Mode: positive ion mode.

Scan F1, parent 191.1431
{"peaks": [[55.0177, 4, "C3H3O+"], [55.0541, 6, "C4H7+"], [67.0540, 10, "C5H7+"], [69.0696, 6, "C5H9+"], [79.0539, 17, "C6H7+"], [81.0696, 18, "C6H9+"], [83.0852, 3, "C6H11+"], [91.0539, 22, "C7H7+"], [93.0696, 25, "C7H9+ (loss of C6H10O)"], [95.0488, 5, "C6H7O+ (loss of C7H12)"], [95.0852, 17, "C7H11+ (loss of C6H8O)"], [97.0645, 8, "C6H9O+ (loss of C7H10)"], [105.0696, 18, "C8H9+ (loss of C5H10O)"], [105.9627, 5], [107.0489, 3, "C7H7O+ (loss of C6H12)"], [107.0853, 28, "C8H11+ (loss of C5H8O)"], [109.0646, 8, "C7H9O+ (loss of C6H10)"], [109.1010, 3, "C8H13+ (loss of C5H6O)"], [117.0695, 12, "C9H9+ (loss of C4H10O)"], [119.0852, 11, "C9H11+ (loss of C4H8O)"], [121.0645, 7, "C8H9O+ (loss of C5H10)"], [121.1009, 13, "C9H13+ (loss of C4H6O)"], [131.0853, 58, "C10H11+ (loss of C3H8O)"], [133.1009, 7, "C10H13+ (loss of C3H6O)"], [135.0802, 12, "C9H11O+ (loss of C4H8)"], [135.1165, 11, "C10H15+ (loss of C3H4O)"], [145.1009, 18, "C11H13+ (loss of C2H6O)"], [147.1165, 19, "C11H15+ (loss of C2H4O)"], [149.0958, 10, "C10H13O+ (loss of C3H6)"], [149.1322, 8, "C11H17+ (loss of C2H2O)"], [163.0750, 5], [163.1115, 5, "C11H15O+ (loss of C2H4)"], [163.1478, 4, "C12H19+ (loss of CO)"], [173.0957, 4], [173.1322, 66, "C13H17+ (loss of H2O)"], [191.1427, 100, "C13H19O+ precursor"]]}
-> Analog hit: Dihydrojasmonic Acid | CCCCCC1C(=O)CCC1CC(=O)O | [M+H-2H2O]+ | delta +14.0157 | +CH2. That gives C13H19O+. Likely change: one more CH2 (methylated form or homolog). The link is tentative. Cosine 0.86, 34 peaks. Eluted at 9.3 min.

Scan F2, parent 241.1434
{"peaks": [[55.0178, 14, "C3H3O+"], [55.0542, 8, "C4H7+"], [67.0541, 10, "C5H7+"], [69.0698, 5, "C5H9+"], [71.0490, 4, "C4H7O+"], [79.0541, 10, "C6H7+"], [81.0697, 16, "C6H9+"], [83.0490, 40, "C5H7O+"], [83.0853, 5, "C6H11+"], [85.0283, 3], [91.0541, 4], [93.0698, 15, "C7H9+"], [95.0854, 19, "C7H11+"], [97.0646, 14, "C6H9O+"], [97.1010, 6, "C7H13+"], [99.0439, 4], [107.0854, 17, "C8H11+"], [109.1011, 4], [111.0440, 49, "C6H7O2+"], [111.0803, 3], [117.0697, 4], [121.0647, 3], [121.1011, 7, "C9H13+"], [123.1168, 3], [125.0596, 5, "C7H9O2+"], [135.1167, 7, "C10H15+"], [145.1011, 7, "C11H13+ (loss of C2H8O4)"], [149.1324, 25, "C11H17+ (loss of C2H4O4)"], [159.1168, 8, "C12H15+ (loss of CH6O4)"], [167.1430, 100, "C11H19O+ (loss of C2H2O3)"], [177.1272, 9, "C12H17O+ (loss of CH2O2 + H2O)"], [187.1116, 5, "C13H15O+ (loss of 3 H2O)"], [195.1378, 19, "C12H19O2+ (loss of CH2O2)"], [205.1222, 6, "C13H17O2+ (loss of 2 H2O)"], [223.1326, 15, "C13H19O3+ (loss of H2O)"], [241.1432, 20, "C13H21O4+ precursor"]]}
-> Composition C13H21O4+; not identified further. Possibly formed in the source. Estimated probability 0.97. Eluted at 9.2 min.

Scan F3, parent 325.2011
{"peaks": [[67.0538, 21, "C5H7+"], [69.0695, 15, "C5H9+"], [81.0694, 29, "C6H9+"], [83.0850, 21, "C6H11+"], [85.0643, 22, "C5H9O+"], [93.0694, 26, "C7H9+"], [95.0486, 40, "C6H7O+"], [95.0850, 37, "C7H11+"], [97.1007, 17, "C7H13+"], [107.0850, 29, "C8H11+"], [109.0643, 17, "C7H9O+"], [109.1007, 24, "C8H13+"], [119.0850, 22, "C9H11+"], [121.1006, 20, "C9H13+"], [123.0799, 21, "C8H11O+"], [125.0956, 34, "C8H13O+"], [131.0850, 15, "C10H11+"], [133.1007, 20, "C10H13+"], [135.1163, 16, "C10H15+"], [137.0956, 16, "C9H13O+"], [141.0905, 23, "C8H13O2+"], [145.1007, 15, "C11H13+"], [149.0956, 14, "C10H13O+"], [159.1163, 18, "C12H15+"], [173.1321, 16, "C13H17+"], [177.1269, 14, "C12H17O+"], [219.1376, 28, "C14H19O2+"], [233.1532, 19, "C15H21O2+ (loss of C3H8O3)"], [251.1639, 36, "C15H23O3+ (loss of C3H6O2)"], [261.1482, 100, "C16H21O3+ (loss of C2H8O2)"], [265.1221, 24], [265.1585, 18], [265.1796, 15, "C16H25O3+ (loss of C2H4O2)"], [275.1640, 16, "C17H23O3+ (loss of CH6O2)"], [275.2003, 17], [293.1745, 41, "C17H25O4+ (loss of CH4O)"]]}
-> Composition C18H29O5+; not identified further. Estimated probability 0.98. Eluted at 9.2 min.

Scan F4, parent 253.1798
{"peaks": [[55.0540, 5, "C4H7+"], [57.0333, 21, "C3H5O+"], [67.0539, 8, "C5H7+"], [69.0696, 6, "C5H9+"], [71.0488, 5, "C4H7O+"], [79.0538, 7, "C6H7+"], [81.0695, 17, "C6H9+"], [83.0851, 5, "C6H11+"], [91.0539, 6, "C7H7+"], [93.0695, 8, "C7H9+"], [95.0852, 12, "C7H11+"], [97.0644, 8, "C6H9O+"], [105.0696, 9, "C8H9+"], [107.0852, 8, "C8H11+"], [109.1008, 8, "C8H13+"], [111.0437, 5, "C6H7O2+"], [119.0852, 10, "C9H11+"], [121.1009, 7, "C9H13+"], [123.0801, 8, "C8H11O+"], [123.1164, 9, "C9H15+"], [125.0593, 15, "C7H9O2+"], [133.1008, 11, "C10H13+"], [135.1165, 6, "C10H15+"], [145.1008, 5], [147.1164, 6, "C11H15+"], [151.0750, 5, "C9H11O2+"], [151.1114, 6, "C10H15O+"], [161.1321, 5, "C12H17+ (loss of C3H8O3)"], [175.1478, 9, "C13H19+ (loss of C2H6O3)"], [179.1062, 5, "C11H15O2+ (loss of C4H10O)"], [193.1008, 5], [193.1583, 5, "C13H21O+ (loss of C2H4O2)"], [211.1688, 9, "C13H23O2+ (loss of C2H2O)"], [221.1533, 8, "C14H21O2+ (loss of CH4O)"], [225.1845, 16, "C14H25O2+ (loss of CO)"], [253.1795, 100, "C15H25O3+ precursor"]]}
-> Composition C15H25O3+; not identified further. Estimated probability 1.00. Eluted at 9.2 min.

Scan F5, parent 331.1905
{"peaks": [[81.0694, 12, "C6H9+"], [93.0694, 10, "C7H9+"], [95.0851, 13, "C7H11+"], [107.0850, 13, "C8H11+"], [109.1007, 11, "C8H13+"], [111.0435, 14, "C6H7O2+"], [119.0850, 11, "C9H11+"], [133.1006, 11, "C10H13+"], [135.1163, 11, "C10H15+"], [143.0849, 11, "C11H11+"], [157.1007, 12, "C12H13+"], [169.1005, 11, "C13H13+"], [171.1161, 12, "C13H15+"], [183.1161, 14, "C14H15+"], [187.1109, 11, "C13H15O+"], [197.0955, 11, "C14H13O+"], [197.1317, 16, "C15H17+"], [211.1109, 20, "C15H15O+"], [211.1473, 14, "C16H19+"], [215.1059, 12, "C14H15O2+"], [225.1266, 16, "C16H17O+"], [229.1216, 15, "C15H17O2+"], [239.1059, 12], [239.1421, 16, "C17H19O+ (loss of C3H8O3)"], [243.1371, 15, "C16H19O2+ (loss of C4H8O2)"], [253.1213, 12, "C17H17O2+ (loss of C3H10O2)"], [253.1578, 15, "C18H21O+ (loss of C2H6O3)"], [257.1164, 17, "C16H17O3+ (loss of C4H10O)"], [257.1525, 17, "C17H21O2+ (loss of C3H6O2)"], [271.1319, 25, "C17H19O3+ (loss of C3H8O)"], [271.1684, 31, "C18H23O2+ (loss of C2H4O2)"], [285.1840, 16, "C19H25O2+ (loss of CH2O2)"], [299.1269, 15], [299.1631, 21, "C19H23O3+ (loss of CH4O)"], [313.1786, 24, "C20H25O3+ (loss of H2O)"], [331.1891, 100, "C20H27O4+ precursor"]]}
-> Composition C20H27O4+; not identified further. Estimated probability 1.00. Eluted at 9.3 min.

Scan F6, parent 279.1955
{"peaks": [[67.0540, 27, "C5H7+"], [69.0696, 20, "C5H9+"], [79.0539, 23, "C6H7+"], [81.0695, 50, "C6H9+"], [83.0851, 14, "C6H11+"], [91.0540, 15, "C7H7+"], [93.0696, 28, "C7H9+"], [95.0489, 14, "C6H7O+"], [95.0852, 42, "C7H11+"], [105.0696, 15, "C8H9+"], [107.0852, 25, "C8H11+"], [109.0645, 21, "C7H9O+"], [109.1009, 34, "C8H13+"], [119.0852, 18, "C9H11+"], [121.0645, 17, "C8H9O+"], [121.1009, 27, "C9H13+"], [123.0801, 15, "C8H11O+"], [123.1165, 13, "C9H15+"], [131.0853, 22, "C10H11+"], [133.1009, 21, "C10H13+"], [135.0802, 20, "C9H11O+"], [135.1166, 15, "C10H15+"], [137.0958, 14, "C9H13O+"], [139.0750, 15, "C8H11O2+"], [145.1008, 23, "C11H13+"], [149.0958, 17, "C10H13O+"], [159.1165, 23, "C12H15+"], [163.1115, 15, "C11H15O+"], [173.1322, 13, "C13H17+"], [187.1113, 16], [205.1220, 25, "C13H17O2+ (loss of C4H10O)"], [219.1013, 16], [219.1377, 27, "C14H19O2+ (loss of C3H8O)"], [247.1326, 22], [261.1846, 25, "C17H25O2+ (loss of H2O)"], [279.1952, 100, "C17H27O3+ precursor"]]}
-> Composition C17H27O3+; not identified further. Estimated probability 0.99. Eluted at 9.3 min.

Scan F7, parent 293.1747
{"peaks": [[57.0333, 5, "C3H5O+"], [67.0540, 5, "C5H7+"], [79.0539, 5, "C6H7+"], [81.0695, 10, "C6H9+"], [93.0696, 7, "C7H9+"], [95.0852, 8, "C7H11+"], [97.0645, 6, "C6H9O+"], [105.0696, 4, "C8H9+"], [107.0852, 6, "C8H11+"], [109.1009, 5, "C8H13+"], [111.0437, 6, "C6H7O2+"], [119.0852, 7, "C9H11+"], [121.1009, 5, "C9H13+"], [123.0801, 5, "C8H11O+"], [123.1165, 5, "C9H15+"], [125.0594, 17, "C7H9O2+"], [131.0853, 5, "C10H11+"], [133.1009, 6, "C10H13+"], [135.1165, 4, "C10H15+"], [137.0958, 5, "C9H13O+"], [139.0750, 5, "C8H11O2+"], [145.1009, 7, "C11H13+"], [147.1165, 4, "C11H15+"], [159.1165, 5, "C12H15+"], [173.0958, 5, "C12H13O+"], [209.1532, 5, "C13H21O2+ (loss of C4H4O2)"], [233.1170, 4, "C14H17O3+ (loss of C3H8O)"], [233.1533, 5, "C15H21O2+ (loss of C2H4O2)"], [247.1690, 4, "C16H23O2+ (loss of CH2O2)"], [248.2004, 5], [251.1641, 5, "C15H23O3+ (loss of C2H2O)"], [261.1482, 5, "C16H21O3+ (loss of CH4O)"], [265.1794, 39, "C16H25O3+ (loss of CO)"], [275.1637, 7, "C17H23O3+ (loss of H2O)"], [275.2002, 4], [293.1735, 100, "C17H25O4+ precursor"]]}
-> Composition C17H25O4+; not identified further. Estimated probability 1.00. Eluted at 9.3 min.

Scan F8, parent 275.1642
{"peaks": [[81.0695, 15, "C6H9+"], [91.0538, 13, "C7H7+"], [93.0695, 14, "C7H9+"], [95.0851, 14, "C7H11+"], [105.0695, 18, "C8H9+"], [107.0852, 13, "C8H11+"], [109.1008, 11, "C8H13+"], [119.0851, 21, "C9H11+"], [121.1008, 11, "C9H13+"], [123.0801, 10, "C8H11O+"], [131.0852, 19, "C10H11+"], [133.1008, 16, "C10H13+"], [135.0801, 11, "C9H11O+"], [137.0957, 10, "C9H13O+"], [145.1008, 22, "C11H13+"], [147.1163, 13, "C11H15+"], [149.0957, 10, "C10H13O+"], [159.0800, 14, "C11H11O+"], [159.1165, 20, "C12H15+"], [163.0750, 30, "C10H11O2+"], [169.1008, 12, "C13H13+"], [173.0957, 20, "C12H13O+"], [173.1321, 16, "C13H17+"], [187.1113, 21, "C13H15O+ (loss of C4H8O2)"], [197.0957, 11, "C14H13O+ (loss of C3H10O2)"], [197.1320, 11, "C15H17+ (loss of C2H6O3)"], [201.0906, 15, "C13H13O2+ (loss of C4H10O)"], [201.1270, 21, "C14H17O+ (loss of C3H6O2)"], [215.1062, 33, "C14H15O2+ (loss of C3H8O)"], [215.1426, 25, "C15H19O+ (loss of C2H4O2)"], [229.1583, 11, "C16H21O+ (loss of CH2O2)"], [233.1532, 13, "C15H21O2+ (loss of C2H2O)"], [243.1011, 12], [243.1375, 13, "C16H19O2+ (loss of CH4O)"], [257.1531, 19, "C17H21O2+ (loss of H2O)"], [275.1636, 100, "C17H23O3+ precursor"]]}
-> Composition C17H23O3+; not identified further. Estimated probability 1.00. Eluted at 9.3 min.

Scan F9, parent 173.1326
{"peaks": [[55.0540, 2], [67.0540, 5, "C5H7+"], [71.0489, 1], [79.0539, 6, "C6H7+ (loss of C7H10)"], [81.0695, 5, "C6H9+ (loss of C7H8)"], [91.0539, 17, "C7H7+ (loss of C6H10)"], [93.0696, 4, "C7H9+ (loss of C6H8)"], [95.0488, 1], [95.0852, 3], [105.0696, 15, "C8H9+ (loss of C5H8)"], [107.0853, 1], [113.0595, 1], [115.0539, 4, "C9H7+ (loss of C4H10)"], [116.0618, 2], [117.0696, 16, "C9H9+ (loss of C4H8)"], [119.0852, 6, "C9H11+ (loss of C4H6)"], [128.0618, 1], [129.0697, 5, "C10H9+ (loss of C3H8)"], [130.0775, 6], [131.0853, 81, "C10H11+ (loss of C3H6)"], [132.0930, 1], [143.0853, 6, "C11H11+ (loss of C2H6)"], [144.0931, 2], [145.0645, 4], [145.1009, 29, "C11H13+ (loss of C2H4)"], [155.0854, 2], [158.0724, 5], [158.1088, 6], [171.1167, 2], [173.1322, 100, "C13H17+ precursor"]]}
-> Composition C13H17+; not identified further. Estimated probability 0.99. Eluted at 9.3 min.

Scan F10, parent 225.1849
{"peaks": [[55.0540, 34, "C4H7+"], [57.0333, 98, "C3H5O+"], [67.0539, 45, "C5H7+"], [69.0696, 33, "C5H9+"], [71.0488, 24, "C4H7O+"], [79.0539, 23, "C6H7+"], [81.0695, 74, "C6H9+"], [83.0851, 29, "C6H11+"], [85.0644, 39, "C5H9O+"], [91.0539, 21, "C7H7+"], [93.0696, 43, "C7H9+"], [95.0852, 100, "C7H11+"], [105.0695, 36, "C8H9+"], [107.0852, 41, "C8H11+"], [109.0645, 18, "C7H9O+"], [109.1009, 41, "C8H13+"], [111.0801, 17, "C7H11O+"], [117.9793, 31], [119.0852, 36, "C9H11+"], [121.1008, 21, "C9H13+"], [123.0801, 24, "C8H11O+"], [123.1164, 17, "C9H15+"], [133.1008, 28], [135.1165, 26, "C10H15+ (loss of C4H10O2)"], [147.1165, 31, "C11H15+ (loss of C3H10O2)"], [149.1321, 19, "C11H17+ (loss of C3H8O2)"], [155.0852, 16], [169.1009, 31], [175.1478, 21, "C13H19+ (loss of CH6O2)"], [183.1165, 34], [189.1635, 23, "C14H21+ (loss of 2 H2O)"], [192.0931, 18], [197.0958, 21], [197.1320, 24], [207.1166, 25], [210.1036, 34]]}
-> Composition C14H25O2+; not identified further. Estimated probability 0.99. Eluted at 9.3 min.

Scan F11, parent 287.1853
{"peaks": [[67.0541, 11, "C5H7+"], [79.0540, 8, "C6H7+"], [81.0696, 24, "C6H9+"], [83.0489, 17, "C5H7O+"], [93.0697, 13, "C7H9+"], [95.0853, 17, "C7H11+"], [97.0645, 8, "C6H9O+"], [107.0854, 18, "C8H11+"], [109.1011, 7, "C8H13+"], [111.0438, 63, "C6H7O2+"], [119.0853, 8, "C9H11+"], [121.1010, 8, "C9H13+"], [123.1166, 8, "C9H15+"], [125.0595, 8, "C7H9O2+"], [131.0854, 7, "C10H11+"], [133.1009, 8, "C10H13+"], [135.1165, 11, "C10H15+"], [145.1009, 15, "C11H13+"], [149.1322, 21, "C11H17+"], [159.1166, 20, "C12H15+"], [167.1428, 70, "C11H19O+"], [169.1009, 8, "C13H13+"], [173.1321, 10, "C13H17+"], [177.1271, 15, "C12H17O+"], [185.0959, 7, "C13H13O+"], [187.1114, 12, "C13H15O+"], [195.1376, 38, "C12H19O2+ (loss of C3H8O3)"], [199.1115, 8, "C14H15O+ (loss of CH12O4)"], [205.1220, 25, "C13H17O2+ (loss of C2H10O3)"], [213.0907, 8], [213.1271, 7], [223.1324, 47, "C13H19O3+ (loss of C2H8O2)"], [227.1063, 11], [227.1425, 9], [241.1430, 100, "C13H21O4+ (loss of C2H6O)"], [269.1530, 8]]}
-> Ion C15H27O5+, likely [M+H]+ of C15H26O5; structure open. Estimated probability 0.98. Eluted at 9.2 min.

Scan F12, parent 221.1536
{"peaks": [[55.0177, 16, "C3H3O+"], [55.0541, 25, "C4H7+"], [67.0540, 62, "C5H7+"], [79.0539, 37, "C6H7+"], [81.0696, 89, "C6H9+"], [83.0488, 36, "C5H7O+"], [91.0540, 21, "C7H7+"], [93.0696, 72, "C7H9+"], [95.0488, 18, "C6H7O+"], [95.0852, 100, "C7H11+"], [97.0645, 20, "C6H9O+"], [105.0696, 18, "C8H9+"], [107.0853, 83, "C8H11+"], [109.0647, 19, "C7H9O+"], [109.1010, 30, "C8H13+"], [111.0438, 58, "C6H7O2+"], [117.0696, 22, "C9H9+"], [121.1009, 35, "C9H13+"], [131.0854, 42, "C10H11+ (loss of C4H10O2)"], [135.0803, 35, "C9H11O+ (loss of C5H10O)"], [135.1166, 20, "C10H15+ (loss of C4H6O2)"], [145.1009, 34, "C11H13+ (loss of C3H8O2)"], [147.1167, 19, "C11H15+ (loss of C3H6O2)"], [149.0959, 32, "C10H13O+ (loss of C4H8O)"], [149.1323, 59, "C11H17+ (loss of C3H4O2)"], [163.0752, 22, "C10H11O2+ (loss of C4H10)"], [163.1116, 39, "C11H15O+ (loss of C3H6O)"], [163.1479, 15, "C12H19+ (loss of C2H2O2)"], [173.1323, 53, "C13H17+ (loss of CH4O2)"], [177.1272, 21, "C12H17O+ (loss of C2H4O)"], [181.1010, 18], [191.1430, 31, "C13H19O+ (loss of CH2O)"], [195.1168, 24], [195.1379, 17, "C12H19O2+ (loss of C2H2)"], [205.1223, 26, "C13H17O2+ (loss of CH4)"], [208.1246, 23]]}
-> Composition C14H21O2+; not identified further. Estimated probability 0.99. Eluted at 9.3 min.

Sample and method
Acquired on: Orbitrap Fusion Lumos
Study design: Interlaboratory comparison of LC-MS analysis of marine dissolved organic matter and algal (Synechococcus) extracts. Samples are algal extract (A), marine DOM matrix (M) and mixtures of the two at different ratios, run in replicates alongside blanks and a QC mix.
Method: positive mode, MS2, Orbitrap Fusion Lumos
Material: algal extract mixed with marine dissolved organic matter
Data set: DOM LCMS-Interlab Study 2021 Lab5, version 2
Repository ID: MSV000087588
